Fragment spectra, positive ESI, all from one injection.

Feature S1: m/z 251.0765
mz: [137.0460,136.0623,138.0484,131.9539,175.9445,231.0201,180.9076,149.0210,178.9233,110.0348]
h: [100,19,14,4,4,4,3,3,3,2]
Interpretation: C10H11N4O4+; most likely C10H10N4O4 as [M+H]+. No structure assigned. (p = 0.91). Elutes at 1.2 min.
Structure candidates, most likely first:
- 0.10 O=c1[nH]cnc2c1ncn2C1OC(CO)=CC1O as [M+H]+
- 0.05 O=c1[nH]cnc2c1ncn2C1C=C(O)C(CO)O1 as [M+H]+ (in silico)
- 0.03 Inosine, O=c1nc[nH]c2c1ncn2C1OC(CO)C(O)C1O as [M+H-H2O]+
- 0.82 something else

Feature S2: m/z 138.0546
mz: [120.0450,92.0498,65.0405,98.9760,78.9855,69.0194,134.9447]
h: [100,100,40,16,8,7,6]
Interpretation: Peaks explained: 120.0450 C7H6NO+, 92.0498 C6H6N+. Composition C7H8NO2+; not identified further. Likely class: Benzene and substituted derivatives. (p = 1.00). Elutes at 2.5 min.

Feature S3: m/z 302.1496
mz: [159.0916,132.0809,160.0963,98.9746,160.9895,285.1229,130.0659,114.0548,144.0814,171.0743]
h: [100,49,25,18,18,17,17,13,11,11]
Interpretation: trp-pro, NC(Cc1c[nH]c2ccccc12)C(=O)N1CCCC1C(=O)O or a close isomer (C16H19N3O3, [M+H]+). (p = 0.93). Elutes at 2.7 min.
Structure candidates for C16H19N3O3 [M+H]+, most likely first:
- 0.93 trp-pro, NC(Cc1c[nH]c2ccccc12)C(=O)N1CCCC1C(=O)O
- 0.07 something else

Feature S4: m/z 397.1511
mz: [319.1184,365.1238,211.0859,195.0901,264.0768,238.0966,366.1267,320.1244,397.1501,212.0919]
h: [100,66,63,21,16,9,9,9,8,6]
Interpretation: C18H18FN8O2+ fits the precursor and fragments; [M+H]+ of C18H17FN8O2. Structure not assigned. Elutes at 3.9 min.

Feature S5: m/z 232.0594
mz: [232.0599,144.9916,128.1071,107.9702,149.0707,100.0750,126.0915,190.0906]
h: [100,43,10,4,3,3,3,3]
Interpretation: C7H15NO4S, seen as [M+Na]+; assigned to 3[N-Morpholino]propane sulfonic acid, O=S(=O)(O)CCCN1CCOCC1. (p = 0.93). Elutes at 12.6 min.
Structure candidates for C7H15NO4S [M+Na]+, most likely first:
- 0.93 3[N-Morpholino]propane sulfonic acid, O=S(=O)(O)CCCN1CCOCC1
- 0.07 something else

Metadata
Sample origin: Pseudomonas aeruginosa
Acquired on: impact
Preparation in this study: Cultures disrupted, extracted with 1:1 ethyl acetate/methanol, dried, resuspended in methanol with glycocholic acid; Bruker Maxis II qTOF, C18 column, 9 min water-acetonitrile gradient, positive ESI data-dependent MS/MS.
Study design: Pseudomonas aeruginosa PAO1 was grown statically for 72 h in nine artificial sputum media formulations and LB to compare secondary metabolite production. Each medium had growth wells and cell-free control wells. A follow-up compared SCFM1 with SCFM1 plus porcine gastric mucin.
Time: 72 h
Strain: PAO1
Porcine gastric mucin % w/v: 0.5
Setting: static 24-well plate, 37 C
Medium: SCFM2 artificial sputum medium
Project: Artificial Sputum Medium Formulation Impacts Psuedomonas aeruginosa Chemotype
